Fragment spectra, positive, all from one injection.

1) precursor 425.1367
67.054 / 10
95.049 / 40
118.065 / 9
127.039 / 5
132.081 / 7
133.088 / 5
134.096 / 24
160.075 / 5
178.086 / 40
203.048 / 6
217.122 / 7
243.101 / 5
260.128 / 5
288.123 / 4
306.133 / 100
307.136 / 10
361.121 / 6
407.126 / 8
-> C19H25N2O7S+; most likely C19H24N2O7S as [M+H]+. No structure assigned. Confidence 0.83. It comes off at 4.3 min.
Fragment ions: 67.054: C5H7+ | 95.049: C6H7O+ | 118.065: C8H8N+ | 127.039: C6H7O3+ | 132.081: C9H10N+ | 134.096: C9H12N+ | 160.075: C10H10NO+ | 178.086: C10H12NO2+ | 217.122: C14H17O2+ | 260.128: C15H18NO3+ | 288.123: C16H18NO4+ | 306.133: C16H20NO5+ | 361.121: C18H21N2O4S+ (CH2O2 + H2O lost) | 407.126: C19H23N2O6S+ (H2O lost)

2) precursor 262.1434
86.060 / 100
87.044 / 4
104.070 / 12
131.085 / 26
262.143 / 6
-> Composition C15H20NO3+; not identified further. Confidence 0.99. It comes off at 4.3 min.
Fragment ions: 86.060: C4H8NO+ | 87.044: C4H7O2+ | 104.070: C4H10NO2+ | 131.085: C10H11+ | 262.143: C15H20NO3+ (precursor)

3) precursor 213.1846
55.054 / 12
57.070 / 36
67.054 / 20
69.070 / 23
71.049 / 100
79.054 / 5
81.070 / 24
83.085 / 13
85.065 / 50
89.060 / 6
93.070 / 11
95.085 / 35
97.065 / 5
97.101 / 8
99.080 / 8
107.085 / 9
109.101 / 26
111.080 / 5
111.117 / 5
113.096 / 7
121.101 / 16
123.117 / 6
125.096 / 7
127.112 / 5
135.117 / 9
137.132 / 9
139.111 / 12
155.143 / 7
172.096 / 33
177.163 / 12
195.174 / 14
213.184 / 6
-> C13H25O2+; most likely C13H24O2 as [M+H]+. No structure assigned. Confidence 0.87. It comes off at 4.3 min.
Fragment ions: 55.054: C4H7+ | 57.070: C4H9+ | 67.054: C5H7+ | 69.070: C5H9+ | 71.049: C4H7O+ | 79.054: C6H7+ | 81.070: C6H9+ | 83.085: C6H11+ | 85.065: C5H9O+ | 93.070: C7H9+ | 95.085: C7H11+ | 97.065: C6H9O+ | 97.101: C7H13+ | 99.080: C6H11O+ | 107.085: C8H11+ | 109.101: C8H13+ | 111.080: C7H11O+ | 111.117: C8H15+ | 113.096: C7H13O+ | 123.117: C9H15+ (C4H10O2 lost) | 125.096: C8H13O+ (C5H12O lost) | 127.112: C8H15O+ (C5H10O lost) | 135.117: C10H15+ (C3H10O2 lost) | 137.132: C10H17+ (C3H8O2 lost) | 139.111: C9H15O+ (C4H10O lost) | 155.143: C10H19O+ (C3H6O lost) | 177.163: C13H21+ (2 H2O lost) | 195.174: C13H23O+ (H2O lost) | 213.184: C13H25O2+ (precursor)
Possible structures for C13H24O2 [M+H]+ (probability): 7% CCCCC(=O)CCCCCCC(C)=O (in silico) | 93% something else

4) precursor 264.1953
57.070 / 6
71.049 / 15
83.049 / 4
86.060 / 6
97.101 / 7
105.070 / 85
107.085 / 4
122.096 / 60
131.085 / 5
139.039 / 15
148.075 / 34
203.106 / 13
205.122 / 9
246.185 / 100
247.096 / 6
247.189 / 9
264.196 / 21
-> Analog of 3-hydroxynonanoyl phenethylamine (CCCCCCC(O)CC(=O)NCCc1ccccc1); mass difference -14.0157, -CH2. (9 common, 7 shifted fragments) So [M+H]+ of C16H25NO2. Suggests one CH2 fewer (demethylated form or lower homolog). Treat the relationship as a lead only. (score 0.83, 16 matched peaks). It comes off at 4.3 min.
Fragment ions: 57.070: C4H9+ | 83.049: C5H7O+ | 97.101: C7H13+ | 105.070: C8H9+ | 107.085: C8H11+ | 122.096: C8H12N+ | 148.075: C9H10NO+ | 246.185: C16H24NO+ (H2O lost) | 264.196: C16H26NO2+ (precursor)

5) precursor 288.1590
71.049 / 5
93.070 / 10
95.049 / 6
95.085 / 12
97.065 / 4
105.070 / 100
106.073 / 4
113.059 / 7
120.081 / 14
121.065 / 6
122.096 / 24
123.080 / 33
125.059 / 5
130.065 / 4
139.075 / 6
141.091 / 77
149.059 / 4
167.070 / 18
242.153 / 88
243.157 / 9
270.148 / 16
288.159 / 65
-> C17H22NO3+; most likely C17H21NO3 as [M+H]+. No structure assigned. Confidence 0.94. It comes off at 4.4 min.
Fragment ions: 71.049: C4H7O+ | 93.070: C7H9+ | 95.049: C6H7O+ | 95.085: C7H11+ | 97.065: C6H9O+ | 105.070: C8H9+ | 113.059: C6H9O2+ | 120.081: C8H10N+ | 121.065: C8H9O+ | 122.096: C8H12N+ | 123.080: C8H11O+ | 125.059: C7H9O2+ | 130.065: C9H8N+ | 139.075: C8H11O2+ | 141.091: C8H13O2+ | 149.059: C9H9O2+ | 167.070: C9H11O3+ | 242.153: C16H20NO+ (CH2O2 lost) | 270.148: C17H20NO2+ (H2O lost) | 288.159: C17H22NO3+ (precursor)

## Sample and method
Sample origin: Alternaria
Acquired on: Q Exactive
Study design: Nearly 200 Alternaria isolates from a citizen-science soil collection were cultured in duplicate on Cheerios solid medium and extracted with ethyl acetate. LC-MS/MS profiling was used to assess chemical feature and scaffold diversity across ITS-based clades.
Time: 3 weeks
Method: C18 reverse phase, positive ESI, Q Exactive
Material: fungal culture extract
Extract: ethyl acetate
Dataset: Chemical and Genetic Fungal Diversity
Tags: LCMS, ALTERNARIA
Repository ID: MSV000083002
